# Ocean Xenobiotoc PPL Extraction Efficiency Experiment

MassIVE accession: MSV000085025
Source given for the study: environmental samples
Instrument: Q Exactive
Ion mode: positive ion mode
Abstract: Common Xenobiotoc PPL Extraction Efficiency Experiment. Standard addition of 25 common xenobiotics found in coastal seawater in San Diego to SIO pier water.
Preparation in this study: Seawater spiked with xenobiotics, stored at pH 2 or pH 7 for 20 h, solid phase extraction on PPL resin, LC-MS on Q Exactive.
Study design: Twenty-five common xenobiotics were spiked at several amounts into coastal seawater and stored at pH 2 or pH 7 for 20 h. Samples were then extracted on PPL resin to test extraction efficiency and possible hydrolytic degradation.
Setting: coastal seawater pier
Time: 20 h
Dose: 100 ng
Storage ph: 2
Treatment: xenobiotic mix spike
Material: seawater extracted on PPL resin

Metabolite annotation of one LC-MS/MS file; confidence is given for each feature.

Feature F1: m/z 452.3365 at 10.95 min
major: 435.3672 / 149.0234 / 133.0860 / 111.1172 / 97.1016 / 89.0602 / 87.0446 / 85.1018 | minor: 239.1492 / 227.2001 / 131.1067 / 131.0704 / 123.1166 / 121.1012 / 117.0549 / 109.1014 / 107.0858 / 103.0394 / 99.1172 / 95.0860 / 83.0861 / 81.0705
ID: Composition C26H46NO5+; not identified further.
Annotated peaks: 81.0705: C6H9+ | 83.0861: C6H11+ | 85.1018: C6H13+ | 87.0446: C4H7O2+ | 95.0860: C7H11+ | 97.1016: C7H13+ | 99.1172: C7H15+ | 103.0394: C4H7O3+ | 107.0858: C8H11+ | 109.1014: C8H13+ | 111.1172: C8H15+ | 117.0549: C5H9O3+ | 123.1166: C9H15+ | 131.0704: C6H11O3+ | 131.1067: C7H15O2+ | 149.0234: C8H5O3+

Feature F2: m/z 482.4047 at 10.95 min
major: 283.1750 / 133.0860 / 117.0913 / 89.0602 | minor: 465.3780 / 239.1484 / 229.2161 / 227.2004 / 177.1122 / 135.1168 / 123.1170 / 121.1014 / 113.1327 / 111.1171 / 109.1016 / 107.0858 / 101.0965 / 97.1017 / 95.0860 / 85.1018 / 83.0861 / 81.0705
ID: Ion C25H56NO7+, likely [M+NH4]+ of C25H52O7; structure open. Class: Organooxygen compounds.
Annotated peaks: 81.0705: C6H9+ | 83.0861: C6H11+ | 85.1018: C6H13+ | 95.0860: C7H11+ | 97.1017: C7H13+ | 101.0965: C6H13O+ | 107.0858: C8H11+ | 109.1016: C8H13+ | 111.1171: C8H15+ | 113.1327: C8H17+ | 117.0913: C6H13O2+ | 123.1170: C9H15+ | 135.1168: C10H15+ | 227.2004: C14H27O2+ | 229.2161: C14H29O2+ | 283.1750: C12H27O7+
Chance of each structure for C25H52O7 [M+NH4]+: CCCCCCCCCCCCCOCCOCCOCCOCCOCCOCCO: 30% | CC(C)CCCCCCCCCCOCCOCCOCCOCCOCCOCCO: 9% | none of these: 61%

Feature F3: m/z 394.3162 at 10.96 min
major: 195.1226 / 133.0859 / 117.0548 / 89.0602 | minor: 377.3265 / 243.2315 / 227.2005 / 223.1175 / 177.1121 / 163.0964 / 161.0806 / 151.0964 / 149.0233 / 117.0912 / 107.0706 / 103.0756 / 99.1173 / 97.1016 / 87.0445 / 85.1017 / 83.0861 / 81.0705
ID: Ion C20H44NO6+, likely [M+NH4]+ of C20H40O6; structure open. Class: Carboxylic acids and derivatives.
Annotated peaks: 85.1017: C6H13+ | 87.0445: C4H7O2+ | 89.0602: C4H9O2+ | 107.0706: C4H11O3+ | 117.0548: C5H9O3+ | 133.0859: C6H13O3+ | 151.0964: C6H15O4+ | 177.1121: C8H17O4+ | 195.1226: C8H19O5+ | 223.1175: C9H19O6+
Chance of each structure for C20H40O6 [M+NH4]+: CCCCCCCCCCCOCCOCCOCCOCC(=O)OC (in silico): 12% | none of these: 88%

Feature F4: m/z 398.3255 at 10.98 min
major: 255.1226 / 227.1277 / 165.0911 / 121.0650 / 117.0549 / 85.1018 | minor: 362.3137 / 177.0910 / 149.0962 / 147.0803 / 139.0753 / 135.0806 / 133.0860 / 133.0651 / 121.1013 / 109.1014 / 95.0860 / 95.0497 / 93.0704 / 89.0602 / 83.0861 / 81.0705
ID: Ion C23H44NO4+, likely [M+NH4]+ of C23H40O4; structure open.
Annotated peaks: 81.0705: C6H9+ | 83.0861: C6H11+ | 85.1018: C6H13+ | 93.0704: C7H9+ | 95.0497: C6H7O+ | 95.0860: C7H11+ | 109.1014: C8H13+ | 117.0549: C5H9O3+ | 121.0650: C8H9O+ | 133.0651: C9H9O+ | 135.0806: C9H11O+ | 139.0753: C8H11O2+ | 147.0803: C10H11O+ | 149.0962: C10H13O+ | 165.0911: C10H13O2+ | 177.0910: C11H13O2+ | 227.1277: C12H19O4+

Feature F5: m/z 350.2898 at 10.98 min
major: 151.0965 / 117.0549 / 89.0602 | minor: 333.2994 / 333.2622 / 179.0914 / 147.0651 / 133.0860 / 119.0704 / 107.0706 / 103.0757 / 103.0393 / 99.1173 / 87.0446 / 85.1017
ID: Ion C18H40NO5+, likely [M+NH4]+ of C18H36O5; structure open. Class: Carboxylic acids and derivatives.
Annotated peaks: 85.1017: C6H13+ | 87.0446: C4H7O2+ | 103.0757: C5H11O2+ | 107.0706: C4H11O3+ | 117.0549: C5H9O3+ | 151.0965: C6H15O4+ | 179.0914: C7H15O5+
Chance of each structure for C18H36O5 [M+NH4]+: CCCCCCCCCCCOCCOCCOCC(=O)OC (in silico): 8% | CCCCCCCCCCCOCCOCCOCCOC=O (in silico): 4% | none of these: 88%

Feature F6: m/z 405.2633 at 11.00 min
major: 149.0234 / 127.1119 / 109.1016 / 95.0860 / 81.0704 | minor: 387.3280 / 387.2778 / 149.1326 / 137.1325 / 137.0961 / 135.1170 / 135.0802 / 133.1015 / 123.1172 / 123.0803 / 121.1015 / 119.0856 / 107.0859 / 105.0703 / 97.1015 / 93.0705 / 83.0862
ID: Ion C24H37O5+, likely [M+H]+ of C24H36O5; structure open.
Annotated peaks: 81.0704: C6H9+ | 83.0862: C6H11+ | 93.0705: C7H9+ | 95.0860: C7H11+ | 97.1015: C7H13+ | 105.0703: C8H9+ | 107.0859: C8H11+ | 109.1016: C8H13+ | 119.0856: C9H11+ | 123.1172: C9H15+ | 127.1119: C8H15O+ | 133.1015: C10H13+ | 135.0802: C9H11O+ | 135.1170: C10H15+ | 137.0961: C9H13O+ | 137.1325: C10H17+ | 149.0234: C8H5O3+ | 149.1326: C11H17+

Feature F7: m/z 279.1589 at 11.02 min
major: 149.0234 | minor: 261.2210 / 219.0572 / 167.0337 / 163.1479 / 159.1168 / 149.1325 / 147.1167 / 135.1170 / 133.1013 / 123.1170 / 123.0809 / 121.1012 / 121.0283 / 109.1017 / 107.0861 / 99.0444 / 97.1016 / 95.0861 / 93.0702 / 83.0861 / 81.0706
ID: Ion C16H23O4+, likely [M+H]+ of C16H22O4; structure open. Class: Benzene and substituted derivatives.
Annotated peaks: 81.0706: C6H9+ | 95.0861: C7H11+ | 149.0234: C8H5O3+
Chance of each structure for C16H22O4 [M+H]+: Dibutyl phthalate, CCCCOC(=O)c1ccccc1C(=O)OCCCC: 18% | Diisobutyl phthalate, CC(C)COC(=O)c1ccccc1C(=O)OCC(C)C: 7% | MEHP, CCCCC(CC)COC(=O)c1ccccc1C(=O)O: 5% | Di-tert-butyl phthalate, CC(C)(C)OC(=O)c1ccccc1C(=O)OC(C)(C)C: 5% | Octyl hydrogen phthalate, CCCCCCCCOC(=O)c1ccccc1C(=O)O: 3% | none of these: 62%

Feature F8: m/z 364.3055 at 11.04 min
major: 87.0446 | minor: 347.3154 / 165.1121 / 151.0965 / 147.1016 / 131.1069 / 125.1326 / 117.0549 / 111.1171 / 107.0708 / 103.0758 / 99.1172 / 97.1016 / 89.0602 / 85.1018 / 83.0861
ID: Ion C19H42NO5+, likely [M+NH4]+ of C19H38O5; structure open.
Annotated peaks: 85.1018: C6H13+ | 87.0446: C4H7O2+ | 97.1016: C7H13+ | 111.1171: C8H15+ | 165.1121: C7H17O4+

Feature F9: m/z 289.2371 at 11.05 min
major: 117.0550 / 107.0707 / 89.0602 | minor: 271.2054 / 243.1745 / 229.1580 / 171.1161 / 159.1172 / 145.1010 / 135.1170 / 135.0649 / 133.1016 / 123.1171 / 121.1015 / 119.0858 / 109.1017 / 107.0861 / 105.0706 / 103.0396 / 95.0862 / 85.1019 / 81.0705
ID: Composition C16H33O4+; not identified further.
Annotated peaks: 81.0705: C6H9+ | 85.1019: C6H13+ | 95.0862: C7H11+ | 103.0396: C4H7O3+ | 105.0706: C8H9+ | 107.0707: C4H11O3+ | 107.0861: C8H11+ | 109.1017: C8H13+ | 117.0550: C5H9O3+ | 119.0858: C9H11+ | 123.1171: C9H15+ | 133.1016: C10H13+ | 135.0649: C5H11O4+ | 135.1170: C10H15+ | 145.1010: C11H13+

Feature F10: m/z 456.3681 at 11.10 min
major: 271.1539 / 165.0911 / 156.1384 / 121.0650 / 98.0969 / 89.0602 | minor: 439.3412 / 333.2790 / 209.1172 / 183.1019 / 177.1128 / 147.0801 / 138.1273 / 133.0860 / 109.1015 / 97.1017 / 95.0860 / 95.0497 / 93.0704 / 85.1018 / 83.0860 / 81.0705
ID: Composition C26H50NO5+; not identified further.
Annotated peaks: 81.0705: C6H9+ | 85.1018: C6H13+ | 93.0704: C7H9+ | 95.0860: C7H11+ | 109.1015: C8H13+ | 121.0650: C8H9O+ | 147.0801: C10H11O+ | 156.1384: C9H18NO+ | 165.0911: C10H13O2+ | 209.1172: C12H17O3+ | 271.1539: C14H23O5+

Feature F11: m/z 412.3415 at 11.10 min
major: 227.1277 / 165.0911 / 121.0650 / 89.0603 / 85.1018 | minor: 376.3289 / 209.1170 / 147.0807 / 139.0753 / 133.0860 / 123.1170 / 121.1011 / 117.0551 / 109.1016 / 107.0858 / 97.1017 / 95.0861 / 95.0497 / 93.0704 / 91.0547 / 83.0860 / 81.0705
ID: Ion C24H46NO4+, likely [M+NH4]+ of C24H42O4; structure open.
Annotated peaks: 81.0705: C6H9+ | 83.0860: C6H11+ | 85.1018: C6H13+ | 93.0704: C7H9+ | 95.0497: C6H7O+ | 95.0861: C7H11+ | 109.1016: C8H13+ | 121.0650: C8H9O+ | 139.0753: C8H11O2+ | 147.0807: C10H11O+ | 165.0911: C10H13O2+ | 227.1277: C12H19O4+
Chance of each structure for C24H42O4 [M+NH4]+: 2-[2-(2-dodecoxyethoxy)ethoxy]ethoxybenzene, CCCCCCCCCCCCOCCOCCOCCOc1ccccc1: 16% | none of these: 84%

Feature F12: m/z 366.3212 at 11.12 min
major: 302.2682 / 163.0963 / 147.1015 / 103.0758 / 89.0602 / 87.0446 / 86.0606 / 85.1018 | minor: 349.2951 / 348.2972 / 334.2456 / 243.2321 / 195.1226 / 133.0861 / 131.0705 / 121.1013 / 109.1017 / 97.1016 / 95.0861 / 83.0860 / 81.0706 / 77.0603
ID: Composition C19H44NO5+; not identified further. Class: Organooxygen compounds.
Annotated peaks: 77.0603: C3H9O2+ | 81.0706: C6H9+ | 83.0860: C6H11+ | 85.1018: C6H13+ | 87.0446: C4H7O2+ | 95.0861: C7H11+ | 97.1016: C7H13+ | 103.0758: C5H11O2+ | 109.1017: C8H13+ | 131.0705: C6H11O3+ | 147.1015: C7H15O3+ | 163.0963: C7H15O4+ | 195.1226: C8H19O5+ | 349.2951: C19H41O5+ (NH3 lost)

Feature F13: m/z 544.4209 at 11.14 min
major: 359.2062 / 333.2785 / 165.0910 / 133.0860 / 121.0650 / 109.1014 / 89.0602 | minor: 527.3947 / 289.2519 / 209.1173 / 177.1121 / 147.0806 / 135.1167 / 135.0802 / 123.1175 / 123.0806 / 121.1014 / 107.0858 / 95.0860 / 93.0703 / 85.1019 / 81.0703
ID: Ion C30H58NO7+, likely [M+NH4]+ of C30H54O7; structure open. Class: Benzene and substituted derivatives.
Annotated peaks: 81.0703: C6H9+ | 85.1019: C6H13+ | 93.0703: C7H9+ | 95.0860: C7H11+ | 107.0858: C8H11+ | 109.1014: C8H13+ | 121.0650: C8H9O+ | 123.1175: C9H15+ | 135.0802: C9H11O+ | 135.1167: C10H15+ | 147.0806: C10H11O+ | 165.0910: C10H13O2+ | 209.1173: C12H17O3+ | 527.3947: C30H55O7+ (NH3 lost)

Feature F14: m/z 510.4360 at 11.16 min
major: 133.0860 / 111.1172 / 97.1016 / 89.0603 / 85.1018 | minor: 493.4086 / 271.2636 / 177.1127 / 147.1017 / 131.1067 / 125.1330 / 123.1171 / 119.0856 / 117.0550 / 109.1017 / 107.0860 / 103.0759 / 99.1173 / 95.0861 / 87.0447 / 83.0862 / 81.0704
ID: Ion C27H60NO7+, likely [M+NH4]+ of C27H56O7; structure open. Class: Organooxygen compounds.
Annotated peaks: 81.0704: C6H9+ | 83.0862: C6H11+ | 85.1018: C6H13+ | 87.0447: C4H7O2+ | 95.0861: C7H11+ | 97.1016: C7H13+ | 99.1173: C7H15+ | 103.0759: C5H11O2+ | 107.0860: C8H11+ | 109.1017: C8H13+ | 111.1172: C8H15+ | 117.0550: C5H9O3+ | 119.0856: C9H11+ | 123.1171: C9H15+ | 125.1330: C9H17+ | 131.1067: C7H15O2+ | 147.1017: C7H15O3+ | 271.2636: C17H35O2+

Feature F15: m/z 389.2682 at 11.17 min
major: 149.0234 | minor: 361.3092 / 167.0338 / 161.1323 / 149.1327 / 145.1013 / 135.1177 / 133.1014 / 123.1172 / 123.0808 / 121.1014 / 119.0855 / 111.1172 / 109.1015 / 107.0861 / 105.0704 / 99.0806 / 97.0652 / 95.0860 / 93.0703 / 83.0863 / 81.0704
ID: Tentative composition C24H37O4+. This ion alone may not settle the call.
Annotated peaks: 81.0704: C6H9+ | 83.0863: C6H11+ | 93.0703: C7H9+ | 95.0860: C7H11+ | 105.0704: C8H9+ | 107.0861: C8H11+ | 109.1015: C8H13+ | 111.1172: C8H15+ | 123.1172: C9H15+ | 133.1014: C10H13+ | 135.1177: C10H15+ | 145.1013: C11H13+ | 149.0234: C8H5O3+ | 161.1323: C12H17+ | 167.0338: C8H7O4+

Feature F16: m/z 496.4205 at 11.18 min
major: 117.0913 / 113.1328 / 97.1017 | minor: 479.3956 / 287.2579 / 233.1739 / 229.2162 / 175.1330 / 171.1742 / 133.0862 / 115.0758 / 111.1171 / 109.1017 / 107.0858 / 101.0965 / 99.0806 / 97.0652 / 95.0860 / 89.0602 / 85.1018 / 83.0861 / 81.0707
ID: Ion C26H58NO7+, likely [M+NH4]+ of C26H54O7; structure open. Class: Organooxygen compounds.
Annotated peaks: 81.0707: C6H9+ | 83.0861: C6H11+ | 85.1018: C6H13+ | 95.0860: C7H11+ | 97.0652: C6H9O+ | 97.1017: C7H13+ | 99.0806: C6H11O+ | 101.0965: C6H13O+ | 107.0858: C8H11+ | 109.1017: C8H13+ | 111.1171: C8H15+ | 113.1328: C8H17+ | 115.0758: C6H11O2+ | 117.0913: C6H13O2+ | 171.1742: C11H23O+ | 175.1330: C9H19O3+ | 229.2162: C14H29O2+ | 479.3956: C26H55O7+ (NH3 lost)
Chance of each structure for C26H54O7 [M+NH4]+: CCCCCCCCOCC(C)OCC(C)OCC(C)OCC(C)OCC(C)OCC(C)O (in silico): 14% | CCCCCCCCOC(C)COC(C)COC(C)COC(C)COC(C)COC(C)CO: 7% | none of these: 79%

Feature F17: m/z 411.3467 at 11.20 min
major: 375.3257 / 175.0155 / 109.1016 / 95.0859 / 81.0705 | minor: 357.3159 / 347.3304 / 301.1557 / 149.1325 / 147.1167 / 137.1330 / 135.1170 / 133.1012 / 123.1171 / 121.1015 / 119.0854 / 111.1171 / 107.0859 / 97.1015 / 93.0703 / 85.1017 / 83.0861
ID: Composition C25H47O4+; not identified further.
Annotated peaks: 81.0705: C6H9+ | 83.0861: C6H11+ | 85.1017: C6H13+ | 93.0703: C7H9+ | 95.0859: C7H11+ | 97.1015: C7H13+ | 107.0859: C8H11+ | 109.1016: C8H13+ | 111.1171: C8H15+ | 119.0854: C9H11+ | 123.1171: C9H15+ | 133.1012: C10H13+ | 135.1170: C10H15+ | 137.1330: C10H17+ | 147.1167: C11H15+ | 149.1325: C11H17+ | 357.3159: C25H41O+ (3 H2O lost) | 375.3257: C25H43O2+ (2 H2O lost)

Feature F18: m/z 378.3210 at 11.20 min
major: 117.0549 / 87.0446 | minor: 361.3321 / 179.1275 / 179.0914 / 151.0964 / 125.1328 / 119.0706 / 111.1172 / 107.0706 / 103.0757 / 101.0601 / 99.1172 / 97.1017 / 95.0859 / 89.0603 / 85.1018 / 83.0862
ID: Ion C20H44NO5+, likely [M+NH4]+ of C20H40O5; structure open.
Annotated peaks: 85.1018: C6H13+ | 87.0446: C4H7O2+ | 97.1017: C7H13+ | 103.0757: C5H11O2+ | 111.1172: C8H15+ | 117.0549: C5H9O3+ | 125.1328: C9H17+ | 179.0914: C7H15O5+
Chance of each structure for C20H40O5 [M+NH4]+: 2-[2-(2-dodecoxyethoxy)ethoxy]ethyl acetate, CCCCCCCCCCCCOCCOCCOCCOC(C)=O: 7% | methyl 3-[2-(2-dodecoxyethoxy)ethoxy]propanoate, CCCCCCCCCCCCOCCOCCOCCC(=O)OC: 4% | none of these: 89%

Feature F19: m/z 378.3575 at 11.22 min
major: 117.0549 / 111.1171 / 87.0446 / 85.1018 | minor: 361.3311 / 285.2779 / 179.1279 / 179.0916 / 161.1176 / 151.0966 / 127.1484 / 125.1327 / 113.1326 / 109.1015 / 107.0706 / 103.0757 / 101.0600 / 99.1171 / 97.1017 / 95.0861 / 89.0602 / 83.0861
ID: Ion C21H48NO4+, likely [M+NH4]+ of C21H44O4; structure open.
Annotated peaks: 83.0861: C6H11+ | 85.1018: C6H13+ | 87.0446: C4H7O2+ | 97.1017: C7H13+ | 99.1171: C7H15+ | 103.0757: C5H11O2+ | 107.0706: C4H11O3+ | 111.1171: C8H15+ | 113.1326: C8H17+ | 117.0549: C5H9O3+ | 125.1327: C9H17+ | 151.0966: C6H15O4+ | 161.1176: C8H17O3+ | 179.1279: C8H19O4+

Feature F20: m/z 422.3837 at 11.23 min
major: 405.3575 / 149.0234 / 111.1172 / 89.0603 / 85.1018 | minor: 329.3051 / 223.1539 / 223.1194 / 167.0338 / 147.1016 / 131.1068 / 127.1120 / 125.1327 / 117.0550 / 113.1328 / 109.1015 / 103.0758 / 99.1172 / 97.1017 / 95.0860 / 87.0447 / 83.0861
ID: Ion C23H52NO5+, likely [M+NH4]+ of C23H48O5; structure open.
Annotated peaks: 83.0861: C6H11+ | 85.1018: C6H13+ | 87.0447: C4H7O2+ | 95.0860: C7H11+ | 97.1017: C7H13+ | 99.1172: C7H15+ | 103.0758: C5H11O2+ | 109.1015: C8H13+ | 111.1172: C8H15+ | 113.1328: C8H17+ | 117.0550: C5H9O3+ | 125.1327: C9H17+ | 127.1120: C8H15O+ | 131.1068: C7H15O2+ | 147.1016: C7H15O3+ | 223.1539: C10H23O5+ | 329.3051: C20H41O3+ (C3H11NO2 lost) | 405.3575: C23H49O5+ (NH3 lost)
Chance of each structure for C23H48O5 [M+NH4]+: CCCCCCCCCCCCCOCC(C)OCC(C)OCCOCCO: 19% | none of these: 81%
